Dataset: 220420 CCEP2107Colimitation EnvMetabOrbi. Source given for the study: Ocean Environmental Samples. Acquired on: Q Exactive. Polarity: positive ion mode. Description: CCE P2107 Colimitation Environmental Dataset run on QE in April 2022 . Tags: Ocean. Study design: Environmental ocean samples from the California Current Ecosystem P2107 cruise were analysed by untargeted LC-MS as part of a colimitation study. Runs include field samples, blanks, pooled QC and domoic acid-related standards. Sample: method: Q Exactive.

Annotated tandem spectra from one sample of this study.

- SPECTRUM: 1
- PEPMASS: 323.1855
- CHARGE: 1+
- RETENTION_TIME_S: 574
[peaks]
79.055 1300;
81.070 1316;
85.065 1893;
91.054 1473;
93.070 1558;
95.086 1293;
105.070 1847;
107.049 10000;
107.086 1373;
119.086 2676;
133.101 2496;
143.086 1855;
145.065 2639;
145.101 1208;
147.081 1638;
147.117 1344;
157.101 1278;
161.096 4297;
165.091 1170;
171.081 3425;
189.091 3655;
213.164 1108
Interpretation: C18H27O5+; most likely C18H26O5 as [M+H]+. No structure assigned.
Structure candidates for C18H26O5 [M+H]+, most likely first: 0.11 COC(=O)CCCC=CCC1=CC(OC2CCCCO2)CC1=O | 0.89 not listed
Peaks: 213.164 C16H21+ | 189.091 C12H13O2+ | 171.081 C12H11O+ | 165.091 C10H13O2+ | 161.096 C11H13O+ | 157.101 C12H13+ | 147.117 C11H15+ | 147.081 C10H11O+ | 145.101 C11H13+ | 145.065 C10H9O+ | 143.086 C11H11+ | 133.101 C10H13+ | 119.086 C9H11+ | 107.086 C8H11+ | 107.049 C7H7O+ | 105.070 C8H9+ | 95.086 C7H11+ | 93.070 C7H9+ | 91.054 C7H7+ | 85.065 C5H9O+ | 81.070 C6H9+ | 79.055 C6H7+

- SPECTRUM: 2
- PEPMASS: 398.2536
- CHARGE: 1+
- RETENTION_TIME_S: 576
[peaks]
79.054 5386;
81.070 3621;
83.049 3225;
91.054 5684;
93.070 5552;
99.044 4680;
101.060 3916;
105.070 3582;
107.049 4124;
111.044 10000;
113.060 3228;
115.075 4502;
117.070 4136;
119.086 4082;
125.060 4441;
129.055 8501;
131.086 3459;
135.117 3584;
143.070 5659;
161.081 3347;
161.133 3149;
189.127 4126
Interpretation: C21H36NO6+; most likely C21H32O6 as [M+NH4]+. No structure assigned.
Peaks: 189.127 C13H17O+ | 161.133 C12H17+ | 161.081 C7H13O4+ | 143.070 C7H11O3+ | 135.117 C10H15+ | 131.086 C10H11+ | 129.055 C6H9O3+ | 125.060 C7H9O2+ | 119.086 C9H11+ | 117.070 C9H9+ | 115.075 C6H11O2+ | 113.060 C6H9O2+ | 111.044 C6H7O2+ | 107.049 C7H7O+ | 105.070 C8H9+ | 101.060 C5H9O2+ | 99.044 C5H7O2+ | 93.070 C7H9+ | 91.054 C7H7+ | 83.049 C5H7O+ | 81.070 C6H9+ | 79.054 C6H7+

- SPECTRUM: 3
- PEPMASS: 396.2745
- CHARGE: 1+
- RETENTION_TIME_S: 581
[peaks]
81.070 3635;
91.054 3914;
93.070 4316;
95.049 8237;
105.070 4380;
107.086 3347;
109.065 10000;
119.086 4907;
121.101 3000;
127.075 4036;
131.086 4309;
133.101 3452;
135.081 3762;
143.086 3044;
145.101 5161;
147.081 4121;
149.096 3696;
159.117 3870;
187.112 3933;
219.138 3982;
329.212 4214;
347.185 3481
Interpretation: C22H38NO5+; most likely C22H34O5 as [M+NH4]+. No structure assigned.
Peaks: 329.212 C21H29O3+ (CH9NO2 lost) | 219.138 C14H19O2+ | 187.112 C13H15O+ | 159.117 C12H15+ | 149.096 C10H13O+ | 147.081 C10H11O+ | 145.101 C11H13+ | 143.086 C11H11+ | 135.081 C9H11O+ | 133.101 C10H13+ | 131.086 C10H11+ | 127.075 C7H11O2+ | 121.101 C9H13+ | 119.086 C9H11+ | 109.065 C7H9O+ | 107.086 C8H11+ | 105.070 C8H9+ | 95.049 C6H7O+ | 93.070 C7H9+ | 91.054 C7H7+ | 81.070 C6H9+

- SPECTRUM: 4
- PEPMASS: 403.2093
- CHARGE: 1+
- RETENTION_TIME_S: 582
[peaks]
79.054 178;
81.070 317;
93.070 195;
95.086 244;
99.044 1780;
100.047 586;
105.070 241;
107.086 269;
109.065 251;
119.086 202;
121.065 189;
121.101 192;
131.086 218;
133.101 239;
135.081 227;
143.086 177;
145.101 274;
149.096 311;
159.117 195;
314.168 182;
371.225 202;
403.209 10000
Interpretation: C21H32NaO6+; most likely C21H32O6 as [M+Na]+. No structure assigned.
Peaks: 403.209 C21H32NaO6+ precursor | 159.117 C12H15+ | 149.096 C10H13O+ | 145.101 C11H13+ | 143.086 C11H11+ | 135.081 C9H11O+ | 133.101 C10H13+ | 131.086 C10H11+ | 121.101 C9H13+ | 121.065 C8H9O+ | 119.086 C9H11+ | 109.065 C7H9O+ | 107.086 C8H11+ | 105.070 C8H9+ | 99.044 C5H7O2+ | 95.086 C7H11+ | 93.070 C7H9+ | 81.070 C6H9+ | 79.054 C6H7+

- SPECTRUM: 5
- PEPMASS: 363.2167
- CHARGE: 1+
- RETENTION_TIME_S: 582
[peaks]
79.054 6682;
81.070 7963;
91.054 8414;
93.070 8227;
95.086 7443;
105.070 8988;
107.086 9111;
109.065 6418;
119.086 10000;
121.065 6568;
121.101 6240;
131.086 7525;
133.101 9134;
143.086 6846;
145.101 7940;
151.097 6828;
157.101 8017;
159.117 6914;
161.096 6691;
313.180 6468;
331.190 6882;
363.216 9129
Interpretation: The ion is C21H31O5+.
Peaks: 363.216 C21H31O5+ precursor | 331.190 C20H27O4+ (CH4O lost) | 313.180 C20H25O3+ (CH6O2 lost) | 161.096 C11H13O+ | 159.117 C12H15+ | 157.101 C12H13+ | 151.097 C6H15O4+ | 145.101 C11H13+ | 143.086 C11H11+ | 133.101 C10H13+ | 131.086 C10H11+ | 121.101 C9H13+ | 121.065 C8H9O+ | 119.086 C9H11+ | 109.065 C7H9O+ | 107.086 C8H11+ | 105.070 C8H9+ | 95.086 C7H11+ | 93.070 C7H9+ | 91.054 C7H7+ | 81.070 C6H9+ | 79.054 C6H7+

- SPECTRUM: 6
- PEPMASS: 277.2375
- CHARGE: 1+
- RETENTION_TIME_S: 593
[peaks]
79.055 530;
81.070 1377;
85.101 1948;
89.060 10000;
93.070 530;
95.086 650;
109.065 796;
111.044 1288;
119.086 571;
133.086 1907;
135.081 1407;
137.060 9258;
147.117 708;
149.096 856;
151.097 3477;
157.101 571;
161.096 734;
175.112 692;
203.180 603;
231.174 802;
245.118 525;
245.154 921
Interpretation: C15H33O4+; most likely C15H32O4 as [M+H]+. No structure assigned.
Structure candidates for C15H32O4 [M+H]+, most likely first: 0.44 2-[2-(2-nonoxyethoxy)ethoxy]ethanol, CCCCCCCCCOCCOCCOCCO | 0.56 not listed
Peaks: 151.097 C6H15O4+ | 147.117 C11H15+ | 119.086 C9H11+ | 109.065 C7H9O+ | 95.086 C7H11+ | 93.070 C7H9+ | 85.101 C6H13+ | 81.070 C6H9+ | 79.055 C6H7+

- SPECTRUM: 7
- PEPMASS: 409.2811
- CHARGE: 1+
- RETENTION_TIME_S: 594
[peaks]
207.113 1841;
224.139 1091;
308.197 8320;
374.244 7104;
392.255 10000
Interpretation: Best ion formula, uncertain: C21H37N4O4+.
Peaks: 392.255 C21H34N3O4+ (NH3 lost) | 374.244 C21H32N3O3+ (H2O + NH3 lost) | 308.197 C16H26N3O3+ | 224.139 C11H18N3O2+ | 207.113 C11H15N2O2+

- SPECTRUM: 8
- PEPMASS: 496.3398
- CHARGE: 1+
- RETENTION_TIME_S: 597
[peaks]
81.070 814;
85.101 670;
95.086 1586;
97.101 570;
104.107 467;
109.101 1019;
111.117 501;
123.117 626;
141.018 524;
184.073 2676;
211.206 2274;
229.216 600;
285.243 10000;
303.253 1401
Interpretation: The ion is C24H51NO7P+. Class: Glycerophospholipids.
Peaks: 303.253 C17H35O4+ | 285.243 C17H33O3+ | 229.216 C14H29O2+ | 211.206 C14H27O+ | 184.073 C5H15NO4P+ | 141.018 C6H5O4+ | 123.117 C9H15+ | 111.117 C8H15+ | 109.101 C8H13+ | 104.107 C5H14NO+ | 97.101 C7H13+ | 95.086 C7H11+ | 85.101 C6H13+ | 81.070 C6H9+

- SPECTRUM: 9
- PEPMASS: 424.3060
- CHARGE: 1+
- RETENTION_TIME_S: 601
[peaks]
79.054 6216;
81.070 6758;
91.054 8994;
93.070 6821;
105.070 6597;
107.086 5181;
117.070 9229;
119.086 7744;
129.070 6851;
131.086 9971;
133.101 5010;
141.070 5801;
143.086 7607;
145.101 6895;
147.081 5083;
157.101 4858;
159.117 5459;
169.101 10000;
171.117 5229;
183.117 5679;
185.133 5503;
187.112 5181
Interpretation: C24H42NO5+; most likely C24H38O5 as [M+NH4]+. No structure assigned.
Peaks: 187.112 C13H15O+ | 185.133 C14H17+ | 183.117 C14H15+ | 171.117 C13H15+ | 169.101 C13H13+ | 159.117 C12H15+ | 157.101 C12H13+ | 147.081 C10H11O+ | 145.101 C11H13+ | 143.086 C11H11+ | 141.070 C11H9+ | 133.101 C10H13+ | 131.086 C10H11+ | 129.070 C10H9+ | 119.086 C9H11+ | 117.070 C9H9+ | 107.086 C8H11+ | 105.070 C8H9+ | 93.070 C7H9+ | 91.054 C7H7+ | 81.070 C6H9+ | 79.054 C6H7+

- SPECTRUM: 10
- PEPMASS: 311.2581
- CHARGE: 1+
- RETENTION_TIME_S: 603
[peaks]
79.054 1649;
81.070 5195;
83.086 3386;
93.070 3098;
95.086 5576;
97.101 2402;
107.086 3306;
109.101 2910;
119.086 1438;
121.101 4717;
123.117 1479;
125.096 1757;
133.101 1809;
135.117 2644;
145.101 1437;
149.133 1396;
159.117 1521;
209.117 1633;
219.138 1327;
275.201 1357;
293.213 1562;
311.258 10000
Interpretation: The ion is C19H35O3+.
Peaks: 311.258 C19H35O3+ precursor | 159.117 C12H15+ | 149.133 C11H17+ | 145.101 C11H13+ | 135.117 C10H15+ | 133.101 C10H13+ | 125.096 C8H13O+ | 123.117 C9H15+ | 121.101 C9H13+ | 119.086 C9H11+ | 109.101 C8H13+ | 107.086 C8H11+ | 97.101 C7H13+ | 95.086 C7H11+ | 93.070 C7H9+ | 83.086 C6H11+ | 81.070 C6H9+ | 79.054 C6H7+

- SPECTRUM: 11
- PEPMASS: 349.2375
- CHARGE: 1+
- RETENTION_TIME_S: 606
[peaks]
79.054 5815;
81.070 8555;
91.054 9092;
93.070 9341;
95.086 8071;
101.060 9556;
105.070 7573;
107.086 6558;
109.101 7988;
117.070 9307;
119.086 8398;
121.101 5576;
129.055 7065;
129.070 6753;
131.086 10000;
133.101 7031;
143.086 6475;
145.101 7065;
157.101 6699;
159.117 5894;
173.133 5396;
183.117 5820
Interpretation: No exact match. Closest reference: FA 20:4;O ([M+H-H2O]+ 303.2319), shifted by +46.0055 (+CH2O2). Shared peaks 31, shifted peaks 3. That gives C21H33O4+. Treat the relationship as a lead only.
Peaks: 183.117 C14H15+ | 173.133 C13H17+ | 159.117 C12H15+ | 157.101 C12H13+ | 145.101 C11H13+ | 143.086 C11H11+ | 133.101 C10H13+ | 131.086 C10H11+ | 129.070 C10H9+ | 121.101 C9H13+ | 119.086 C9H11+ | 117.070 C9H9+ | 109.101 C8H13+ | 107.086 C8H11+ | 105.070 C8H9+ | 101.060 C5H9O2+ | 95.086 C7H11+ | 93.070 C7H9+ | 91.054 C7H7+ | 81.070 C6H9+ | 79.054 C6H7+

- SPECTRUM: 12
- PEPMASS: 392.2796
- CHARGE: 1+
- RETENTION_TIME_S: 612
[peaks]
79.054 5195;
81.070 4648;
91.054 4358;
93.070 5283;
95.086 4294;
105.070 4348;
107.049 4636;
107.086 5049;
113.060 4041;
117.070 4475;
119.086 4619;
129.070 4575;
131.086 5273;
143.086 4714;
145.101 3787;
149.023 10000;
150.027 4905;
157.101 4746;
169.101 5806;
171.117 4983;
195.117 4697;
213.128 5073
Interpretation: C23H38NO4+; most likely C23H34O4 as [M+NH4]+. No structure assigned.
Peaks: 213.128 C15H17O+ | 195.117 C15H15+ | 171.117 C13H15+ | 169.101 C13H13+ | 157.101 C12H13+ | 149.023 C8H5O3+ | 145.101 C11H13+ | 143.086 C11H11+ | 131.086 C10H11+ | 129.070 C10H9+ | 119.086 C9H11+ | 117.070 C9H9+ | 113.060 C6H9O2+ | 107.086 C8H11+ | 107.049 C7H7O+ | 105.070 C8H9+ | 95.086 C7H11+ | 93.070 C7H9+ | 91.054 C7H7+ | 81.070 C6H9+ | 79.054 C6H7+

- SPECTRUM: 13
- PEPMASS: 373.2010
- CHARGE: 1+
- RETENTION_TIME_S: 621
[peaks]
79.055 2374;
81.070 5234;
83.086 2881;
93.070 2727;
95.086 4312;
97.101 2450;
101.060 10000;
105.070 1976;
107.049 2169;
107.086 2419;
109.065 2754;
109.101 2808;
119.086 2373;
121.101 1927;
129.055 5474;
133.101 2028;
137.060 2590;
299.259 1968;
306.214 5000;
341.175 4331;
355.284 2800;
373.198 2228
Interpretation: The ion is C22H29O5+.
Peaks: 373.198 C22H29O5+ precursor | 341.175 C21H25O4+ (CH4O lost) | 137.060 C8H9O2+ | 133.101 C10H13+ | 129.055 C6H9O3+ | 121.101 C9H13+ | 119.086 C9H11+ | 109.101 C8H13+ | 109.065 C7H9O+ | 107.086 C8H11+ | 107.049 C7H7O+ | 105.070 C8H9+ | 101.060 C5H9O2+ | 97.101 C7H13+ | 95.086 C7H11+ | 93.070 C7H9+ | 83.086 C6H11+ | 81.070 C6H9+ | 79.055 C6H7+

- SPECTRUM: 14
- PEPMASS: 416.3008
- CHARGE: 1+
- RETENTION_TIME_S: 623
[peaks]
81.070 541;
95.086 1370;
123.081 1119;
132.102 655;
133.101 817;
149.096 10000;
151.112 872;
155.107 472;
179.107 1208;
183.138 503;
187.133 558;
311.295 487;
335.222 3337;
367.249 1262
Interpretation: C22H42NO6+; most likely C22H38O6 as [M+NH4]+. No structure assigned.
Peaks: 367.249 C21H35O5+ (CH7NO lost) | 335.222 C20H31O4+ (C2H11NO2 lost) | 311.295 C20H39O2+ | 187.133 C10H19O3+ | 183.138 C11H19O2+ | 179.107 C11H15O2+ | 155.107 C9H15O2+ | 151.112 C10H15O+ | 149.096 C10H13O+ | 133.101 C10H13+ | 123.081 C8H11O+ | 95.086 C7H11+ | 81.070 C6H9+

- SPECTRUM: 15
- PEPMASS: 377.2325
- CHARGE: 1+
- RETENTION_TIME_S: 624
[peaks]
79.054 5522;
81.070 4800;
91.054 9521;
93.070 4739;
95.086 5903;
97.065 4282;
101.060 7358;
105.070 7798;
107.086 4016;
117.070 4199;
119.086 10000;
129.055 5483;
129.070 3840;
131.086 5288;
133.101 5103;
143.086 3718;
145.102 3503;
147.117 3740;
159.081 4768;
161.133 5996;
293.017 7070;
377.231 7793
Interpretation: Level 3: related to the [M+H]+ ion of 7-hydroxy-1,4a-dimethyl-9-oxo-7-propan-2-yl-2,3,4,4b,5,6,10,10a-octahydrophenanthrene-1-carboxylic acid, CC(C)C1(O)C=C2C(=O)CC3C(C)(C(=O)O)CCCC3(C)C2CC1, with +C2H2O (+42.0106 Da). (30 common, 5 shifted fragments) That gives C22H32O5 ([M+H]+). Treat the relationship as a lead only.
Peaks: 377.231 C22H33O5+ precursor | 159.081 C11H11O+ | 147.117 C11H15+ | 145.102 C11H13+ | 143.086 C11H11+ | 133.101 C10H13+ | 131.086 C10H11+ | 129.070 C10H9+ | 119.086 C9H11+ | 117.070 C9H9+ | 107.086 C8H11+ | 105.070 C8H9+ | 101.060 C5H9O2+ | 97.065 C6H9O+ | 95.086 C7H11+ | 93.070 C7H9+ | 91.054 C7H7+ | 81.070 C6H9+ | 79.054 C6H7+

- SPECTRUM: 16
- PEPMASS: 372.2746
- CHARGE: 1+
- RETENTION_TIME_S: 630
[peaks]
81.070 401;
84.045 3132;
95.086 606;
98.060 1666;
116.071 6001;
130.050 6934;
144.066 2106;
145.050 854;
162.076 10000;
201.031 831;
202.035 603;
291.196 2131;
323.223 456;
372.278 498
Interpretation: C20H38NO5+; most likely C20H37NO5 as [M+H]+. No structure assigned. Class: Carboxylic acids and derivatives.
Peaks: 372.278 C20H38NO5+ precursor | 291.196 C18H27O3+ (C2H11NO2 lost) | 162.076 C6H12NO4+ | 145.050 C6H9O4+ | 144.066 C6H10NO3+ | 130.050 C5H8NO3+ | 116.071 C5H10NO2+ | 98.060 C5H8NO+ | 95.086 C7H11+ | 84.045 C4H6NO+ | 81.070 C6H9+

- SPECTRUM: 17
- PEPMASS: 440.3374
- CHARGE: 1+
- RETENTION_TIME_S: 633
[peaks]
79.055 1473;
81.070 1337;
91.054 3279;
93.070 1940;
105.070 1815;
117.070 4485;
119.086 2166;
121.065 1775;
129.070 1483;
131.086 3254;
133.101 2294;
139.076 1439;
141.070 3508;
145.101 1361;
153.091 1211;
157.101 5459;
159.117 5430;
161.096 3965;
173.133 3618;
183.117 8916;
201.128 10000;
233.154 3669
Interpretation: Best ion formula, uncertain: C25H46NO5+.
Peaks: 233.154 C15H21O2+ | 201.128 C14H17O+ | 183.117 C14H15+ | 173.133 C13H17+ | 161.096 C11H13O+ | 159.117 C12H15+ | 157.101 C12H13+ | 153.091 C9H13O2+ | 145.101 C11H13+ | 141.070 C11H9+ | 139.076 C8H11O2+ | 133.101 C10H13+ | 131.086 C10H11+ | 129.070 C10H9+ | 121.065 C8H9O+ | 119.086 C9H11+ | 117.070 C9H9+ | 105.070 C8H9+ | 93.070 C7H9+ | 91.054 C7H7+ | 81.070 C6H9+ | 79.055 C6H7+

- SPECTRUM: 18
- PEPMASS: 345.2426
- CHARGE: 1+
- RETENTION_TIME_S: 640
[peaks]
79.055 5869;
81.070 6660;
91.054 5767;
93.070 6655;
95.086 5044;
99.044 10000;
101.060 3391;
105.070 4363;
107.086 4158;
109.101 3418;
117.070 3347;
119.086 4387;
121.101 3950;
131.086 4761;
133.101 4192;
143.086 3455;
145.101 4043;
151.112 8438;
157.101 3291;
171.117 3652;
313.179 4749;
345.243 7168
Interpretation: The ion is C22H33O3+.
Peaks: 345.243 C22H33O3+ precursor | 171.117 C13H15+ | 157.101 C12H13+ | 151.112 C10H15O+ | 145.101 C11H13+ | 143.086 C11H11+ | 133.101 C10H13+ | 131.086 C10H11+ | 121.101 C9H13+ | 119.086 C9H11+ | 117.070 C9H9+ | 109.101 C8H13+ | 107.086 C8H11+ | 105.070 C8H9+ | 101.060 C5H9O2+ | 99.044 C5H7O2+ | 95.086 C7H11+ | 93.070 C7H9+ | 91.054 C7H7+ | 81.070 C6H9+ | 79.055 C6H7+

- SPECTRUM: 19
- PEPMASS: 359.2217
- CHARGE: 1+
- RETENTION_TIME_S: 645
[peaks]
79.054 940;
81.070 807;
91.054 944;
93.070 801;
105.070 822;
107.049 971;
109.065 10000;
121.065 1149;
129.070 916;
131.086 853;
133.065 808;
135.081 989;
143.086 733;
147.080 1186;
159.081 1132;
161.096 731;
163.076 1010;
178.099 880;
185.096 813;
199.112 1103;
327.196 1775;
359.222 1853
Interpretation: The ion is C22H31O4+.
Peaks: 359.222 C22H31O4+ precursor | 327.196 C21H27O3+ (CH4O lost) | 199.112 C14H15O+ | 185.096 C13H13O+ | 163.076 C10H11O2+ | 161.096 C11H13O+ | 159.081 C11H11O+ | 147.080 C10H11O+ | 143.086 C11H11+ | 135.081 C9H11O+ | 133.065 C9H9O+ | 131.086 C10H11+ | 129.070 C10H9+ | 121.065 C8H9O+ | 109.065 C7H9O+ | 107.049 C7H7O+ | 105.070 C8H9+ | 93.070 C7H9+ | 91.054 C7H7+ | 81.070 C6H9+ | 79.054 C6H7+

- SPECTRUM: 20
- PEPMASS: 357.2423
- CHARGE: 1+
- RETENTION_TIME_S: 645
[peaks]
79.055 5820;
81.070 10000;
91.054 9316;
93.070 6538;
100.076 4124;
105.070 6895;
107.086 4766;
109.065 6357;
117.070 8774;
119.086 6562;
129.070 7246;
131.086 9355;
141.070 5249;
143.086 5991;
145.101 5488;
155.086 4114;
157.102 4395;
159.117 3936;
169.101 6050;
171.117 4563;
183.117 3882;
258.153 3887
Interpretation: The ion is C23H33O3+.
Peaks: 183.117 C14H15+ | 171.117 C13H15+ | 169.101 C13H13+ | 159.117 C12H15+ | 157.102 C12H13+ | 155.086 C12H11+ | 145.101 C11H13+ | 143.086 C11H11+ | 141.070 C11H9+ | 131.086 C10H11+ | 129.070 C10H9+ | 119.086 C9H11+ | 117.070 C9H9+ | 109.065 C7H9O+ | 107.086 C8H11+ | 105.070 C8H9+ | 93.070 C7H9+ | 91.054 C7H7+ | 81.070 C6H9+ | 79.055 C6H7+
